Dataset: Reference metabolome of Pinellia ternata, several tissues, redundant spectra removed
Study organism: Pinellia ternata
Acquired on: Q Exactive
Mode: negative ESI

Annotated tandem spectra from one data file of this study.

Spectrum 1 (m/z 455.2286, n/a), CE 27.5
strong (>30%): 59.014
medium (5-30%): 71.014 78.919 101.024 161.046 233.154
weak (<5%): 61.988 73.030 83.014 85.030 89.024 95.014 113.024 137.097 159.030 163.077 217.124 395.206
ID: Best ion formula, uncertain: C23H35O9-. (p = 0.68).
Peak formulas, by exact mass: 59.014 C2H3O2- | 71.014 C3H3O2- | 101.024 C4H5O3- | 113.024 C5H5O3- | 161.046 C6H9O5- | 233.154 C15H21O2-

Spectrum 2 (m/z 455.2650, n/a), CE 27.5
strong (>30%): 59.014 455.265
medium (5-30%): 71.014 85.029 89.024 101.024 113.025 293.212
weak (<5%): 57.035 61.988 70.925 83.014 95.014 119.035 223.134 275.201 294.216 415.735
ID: C24H39O8-; most likely C24H40O8 as [M-H]-. No structure assigned. (p = 0.99).
Peak formulas, by exact mass: 57.035 C3H5O- | 59.014 C2H3O2- | 71.014 C3H3O2- | 85.029 C4H5O2- | 89.024 C3H5O3- | 95.014 C5H3O2- | 101.024 C4H5O3- | 113.025 C5H5O3- | 119.035 C4H7O4- | 223.134 C13H19O3- | 275.201 C18H27O2- (C6H12O6 lost) | 293.212 C18H29O3- (C6H10O5 lost) | 455.265 C24H39O8- precursor

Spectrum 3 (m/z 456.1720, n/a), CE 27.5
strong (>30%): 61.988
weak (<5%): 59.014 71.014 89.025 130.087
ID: Level 4: C17H30NO13-.

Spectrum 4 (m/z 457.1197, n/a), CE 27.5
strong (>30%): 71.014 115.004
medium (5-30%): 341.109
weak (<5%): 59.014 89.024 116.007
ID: Composition C16H25O15-; not identified further. (p = 1.00).
Peak formulas, by exact mass: 71.014 C3H3O2- | 115.004 C4H3O4- | 341.109 C12H21O11- (C4H4O4 lost)

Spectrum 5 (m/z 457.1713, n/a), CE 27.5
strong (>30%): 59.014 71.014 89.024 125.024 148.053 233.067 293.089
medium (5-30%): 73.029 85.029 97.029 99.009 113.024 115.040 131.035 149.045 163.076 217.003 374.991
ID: C21H29O11-; most likely C21H30O11 as [M-H]-. No structure assigned. (p = 0.98).
Candidates for C21H30O11 [M-H]-, with the chance of each: 2-Methoxy-4-allylphenyl 6-O-apio-furanosyl-glucopyranoside, C=CCc1ccc(OC2OC(COC3OCC(O)(CO)C3O)C(O)C(O)C2O)c(OC)c1: 0.46 | Gein, C=CCc1ccc(OC2OC(COC3OCC(O)C(O)C3O)C(O)C(O)C2O)c(OC)c1: 0.05 | none of these: 0.49
Peak formulas, by exact mass: 59.014 C2H3O2- | 71.014 C3H3O2- | 73.029 C3H5O2- | 85.029 C4H5O2- | 89.024 C3H5O3- | 97.029 C5H5O2- | 99.009 C4H3O3- | 113.024 C5H5O3- | 115.040 C5H7O3- | 125.024 C6H5O3- | 131.035 C5H7O4- | 148.053 C9H8O2-• | 149.045 C5H9O5- | 163.076 C10H11O2- | 233.067 C9H13O7- | 293.089 C11H17O9- (C10H12O2 lost)

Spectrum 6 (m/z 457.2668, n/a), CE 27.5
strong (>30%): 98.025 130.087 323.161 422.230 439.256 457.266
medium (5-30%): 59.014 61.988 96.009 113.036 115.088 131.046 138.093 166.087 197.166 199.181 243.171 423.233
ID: C21H37N4O7-; most likely C21H38N4O7 as [M-H]-. No structure assigned. (p = 0.98).
Peak formulas, by exact mass: 59.014 C2H3O2- | 96.009 C4H2NO2- | 98.025 C4H4NO2- | 113.036 C4H5N2O2- | 115.088 C5H11N2O- | 130.087 C6H12NO2- | 131.046 C4H7N2O3- | 138.093 C8H12NO- | 166.087 C9H12NO2- | 197.166 C11H21N2O- | 199.181 C11H23N2O- | 243.171 C12H23N2O3- | 323.161 C16H23N2O5- (C5H14N2O2 lost) | 422.230 C21H32N3O6- (H2O + NH3 lost) | 439.256 C21H35N4O6- (H2O lost) | 457.266 C21H37N4O7- precursor

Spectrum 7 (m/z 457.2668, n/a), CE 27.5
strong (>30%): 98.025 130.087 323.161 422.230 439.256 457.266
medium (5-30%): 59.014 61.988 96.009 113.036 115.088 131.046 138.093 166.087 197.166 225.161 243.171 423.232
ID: C21H37N4O7-; most likely C21H38N4O7 as [M-H]-. No structure assigned. (p = 0.97).
Peak formulas, by exact mass: 59.014 C2H3O2- | 96.009 C4H2NO2- | 98.025 C4H4NO2- | 113.036 C4H5N2O2- | 115.088 C5H11N2O- | 130.087 C6H12NO2- | 131.046 C4H7N2O3- | 138.093 C8H12NO- | 166.087 C9H12NO2- | 197.166 C11H21N2O- | 225.161 C12H21N2O2- | 243.171 C12H23N2O3- | 323.161 C16H23N2O5- (C5H14N2O2 lost) | 422.230 C21H32N3O6- (H2O + NH3 lost) | 439.256 C21H35N4O6- (H2O lost) | 457.266 C21H37N4O7- precursor

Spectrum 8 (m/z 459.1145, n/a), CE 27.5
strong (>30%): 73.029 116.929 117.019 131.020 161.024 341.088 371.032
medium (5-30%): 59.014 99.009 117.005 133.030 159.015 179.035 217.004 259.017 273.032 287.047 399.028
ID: Composition C19H23O13-; not identified further. (p = 0.91).
Peak formulas, by exact mass: 59.014 C2H3O2- | 73.029 C3H5O2- | 99.009 C4H3O3- | 117.019 C4H5O4- | 133.030 C8H5O2- | 159.015 C2H7O8- | 161.024 C9H5O3- | 179.035 C9H7O4- | 341.088 C15H17O9- (C4H6O4 lost)

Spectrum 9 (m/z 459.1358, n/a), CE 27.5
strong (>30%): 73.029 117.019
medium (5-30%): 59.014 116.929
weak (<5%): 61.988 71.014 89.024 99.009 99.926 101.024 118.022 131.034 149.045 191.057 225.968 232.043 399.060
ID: Best ion formula, uncertain: C16H27O15-. (p = 0.76).
Peak formulas, by exact mass: 59.014 C2H3O2- | 73.029 C3H5O2- | 89.024 C3H5O3- | 99.009 C4H3O3- | 117.019 C4H5O4-

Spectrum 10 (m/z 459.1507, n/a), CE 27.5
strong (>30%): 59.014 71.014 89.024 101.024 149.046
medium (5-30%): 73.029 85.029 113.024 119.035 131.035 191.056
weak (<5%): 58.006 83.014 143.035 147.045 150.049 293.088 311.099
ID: C20H27O12-; most likely C20H28O12 as [M-H]-. No structure assigned. (p = 0.99).
Candidates for C20H28O12 [M-H]-, with the chance of each: OCC1(O)COC(OCC2OC(OCCc3ccc4c(c3)OCO4)C(O)C(O)C2O)C1O (in silico): 0.11 | none of these: 0.89
Peak formulas, by exact mass: 59.014 C2H3O2- | 71.014 C3H3O2- | 73.029 C3H5O2- | 85.029 C4H5O2- | 89.024 C3H5O3- | 101.024 C4H5O3- | 113.024 C5H5O3- | 119.035 C4H7O4- | 131.035 C5H7O4- | 149.046 C5H9O5- | 191.056 C7H11O6-

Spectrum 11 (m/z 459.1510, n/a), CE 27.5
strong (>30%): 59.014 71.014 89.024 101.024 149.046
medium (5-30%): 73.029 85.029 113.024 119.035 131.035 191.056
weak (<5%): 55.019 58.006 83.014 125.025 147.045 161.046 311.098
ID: C20H27O12-; most likely C20H28O12 as [M-H]-. No structure assigned. Likely class: Organooxygen compounds. (p = 0.99).
Candidates for C20H28O12 [M-H]-, with the chance of each: OCC1(O)COC(OCC2OC(OCCc3ccc4c(c3)OCO4)C(O)C(O)C2O)C1O (in silico): 0.11 | none of these: 0.89
Peak formulas, by exact mass: 59.014 C2H3O2- | 71.014 C3H3O2- | 73.029 C3H5O2- | 85.029 C4H5O2- | 89.024 C3H5O3- | 101.024 C4H5O3- | 113.024 C5H5O3- | 119.035 C4H7O4- | 131.035 C5H7O4- | 149.046 C5H9O5- | 191.056 C7H11O6-

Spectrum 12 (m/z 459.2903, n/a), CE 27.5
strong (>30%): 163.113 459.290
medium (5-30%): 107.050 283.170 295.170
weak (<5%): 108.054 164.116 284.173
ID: C31H39O3-; most likely C31H40O3 as [M-H]-. No structure assigned. (p = 1.00).
Candidates for C31H40O3 [M-H]-, with the chance of each: Cc1cc(Cc2cc(C)cc(C(C)(C)C)c2O)c(O)c(Cc2cc(C)cc(C(C)(C)C)c2O)c1: 0.48 | CCCCc1cc(C)cc(Cc2cc(C)cc(Cc3cc(C)cc(CCCC)c3O)c2O)c1O: 0.05 | none of these: 0.47
Peak formulas, by exact mass: 107.050 C7H7O- | 163.113 C11H15O- | 283.170 C19H23O2- (C12H16O lost) | 295.170 C20H23O2- (C11H16O lost) | 459.290 C31H39O3- precursor

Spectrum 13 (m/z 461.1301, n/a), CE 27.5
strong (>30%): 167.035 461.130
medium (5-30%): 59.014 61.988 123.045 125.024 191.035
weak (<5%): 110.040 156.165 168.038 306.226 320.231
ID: C19H25O13-; most likely C19H26O13 as [M-H]-. No structure assigned. Likely class: Organooxygen compounds. (p = 0.98).
Peak formulas, by exact mass: 59.014 C2H3O2- | 123.045 C7H7O2- | 125.024 C6H5O3- | 167.035 C8H7O4- | 191.035 C10H7O4- | 461.130 C19H25O13- precursor

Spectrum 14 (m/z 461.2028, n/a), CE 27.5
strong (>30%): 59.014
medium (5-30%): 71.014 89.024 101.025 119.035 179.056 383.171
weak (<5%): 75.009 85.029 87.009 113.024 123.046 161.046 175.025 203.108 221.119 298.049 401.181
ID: Composition C21H33O11-; not identified further. (p = 0.99).
Peak formulas, by exact mass: 59.014 C2H3O2- | 71.014 C3H3O2- | 89.024 C3H5O3- | 101.025 C4H5O3- | 113.024 C5H5O3- | 119.035 C4H7O4- | 179.056 C6H11O6- | 203.108 C13H15O2- | 221.119 C13H17O3- | 383.171 C19H27O8- (C2H6O3 lost)

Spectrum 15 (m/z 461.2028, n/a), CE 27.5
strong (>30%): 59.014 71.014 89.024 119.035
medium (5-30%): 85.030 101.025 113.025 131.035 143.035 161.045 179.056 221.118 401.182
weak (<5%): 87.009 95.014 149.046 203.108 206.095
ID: Composition C21H33O11-; not identified further. (p = 1.00).
Peak formulas, by exact mass: 59.014 C2H3O2- | 71.014 C3H3O2- | 85.030 C4H5O2- | 89.024 C3H5O3- | 101.025 C4H5O3- | 113.025 C5H5O3- | 119.035 C4H7O4- | 131.035 C5H7O4- | 143.035 C6H7O4- | 161.045 C6H9O5- | 179.056 C6H11O6- | 221.118 C13H17O3- | 401.182 C19H29O9- (C2H4O2 lost)

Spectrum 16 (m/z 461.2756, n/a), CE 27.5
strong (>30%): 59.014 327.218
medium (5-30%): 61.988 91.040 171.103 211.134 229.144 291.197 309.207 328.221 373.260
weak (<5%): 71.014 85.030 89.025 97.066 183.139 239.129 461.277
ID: Best ion formula, uncertain: C23H41O9-. (p = 0.75).
Peak formulas, by exact mass: 59.014 C2H3O2- | 89.025 C3H5O3- | 91.040 C3H7O3- | 171.103 C9H15O3- | 211.134 C12H19O3- | 229.144 C12H21O4- | 309.207 C18H29O4- (C5H12O5 lost) | 327.218 C18H31O5- (C5H10O4 lost) | 373.260 C20H37O6- (C3H4O3 lost) | 461.277 C23H41O9- precursor

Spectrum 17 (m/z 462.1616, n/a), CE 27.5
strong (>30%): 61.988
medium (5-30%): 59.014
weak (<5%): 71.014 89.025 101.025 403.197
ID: The ion is best explained as C19H28NO12-.
Peak formulas, by exact mass: 59.014 C2H3O2-

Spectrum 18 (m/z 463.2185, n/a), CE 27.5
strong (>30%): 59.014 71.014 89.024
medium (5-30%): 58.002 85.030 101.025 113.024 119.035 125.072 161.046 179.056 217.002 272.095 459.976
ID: Composition C21H35O11-; not identified further. (p = 0.99).
Peak formulas, by exact mass: 59.014 C2H3O2- | 71.014 C3H3O2- | 85.030 C4H5O2- | 89.024 C3H5O3- | 101.025 C4H5O3- | 113.024 C5H5O3- | 119.035 C4H7O4- | 161.046 C6H9O5- | 179.056 C6H11O6-

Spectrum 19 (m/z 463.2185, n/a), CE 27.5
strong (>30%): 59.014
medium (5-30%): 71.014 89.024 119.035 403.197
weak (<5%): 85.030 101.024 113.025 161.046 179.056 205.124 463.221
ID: Composition C21H35O11-; not identified further. (p = 0.99).
Peak formulas, by exact mass: 59.014 C2H3O2- | 71.014 C3H3O2- | 89.024 C3H5O3- | 101.024 C4H5O3- | 113.025 C5H5O3- | 119.035 C4H7O4- | 403.197 C19H31O9- (C2H4O2 lost) | 463.221 C21H35O11- precursor

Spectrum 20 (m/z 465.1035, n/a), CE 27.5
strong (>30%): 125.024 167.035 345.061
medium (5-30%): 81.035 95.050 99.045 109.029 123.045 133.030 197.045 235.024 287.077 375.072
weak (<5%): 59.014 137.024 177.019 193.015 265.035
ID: [M-H]- of C21H22O12: O=C1c2c(cc(O)c(C3OC(CO)C(O)C(O)C3O)c2O)OC(c2ccc(O)c(O)c2)C1O, or an isomer much like it. Likely class: Flavonoids. (p = 0.90).
Peak formulas, by exact mass: 81.035 C5H5O- | 95.050 C6H7O- | 99.045 C5H7O2- | 109.029 C6H5O2- | 123.045 C7H7O2- | 125.024 C6H5O3- | 133.030 C8H5O2- | 137.024 C7H5O3- | 167.035 C8H7O4- | 177.019 C9H5O4- | 193.015 C9H5O5- | 197.045 C9H9O5- | 235.024 C11H7O6- | 265.035 C12H9O7- | 287.077 C12H15O8- (C9H6O4 lost) | 345.061 C17H13O8- (C4H8O4 lost) | 375.072 C18H15O9- (C3H6O3 lost)
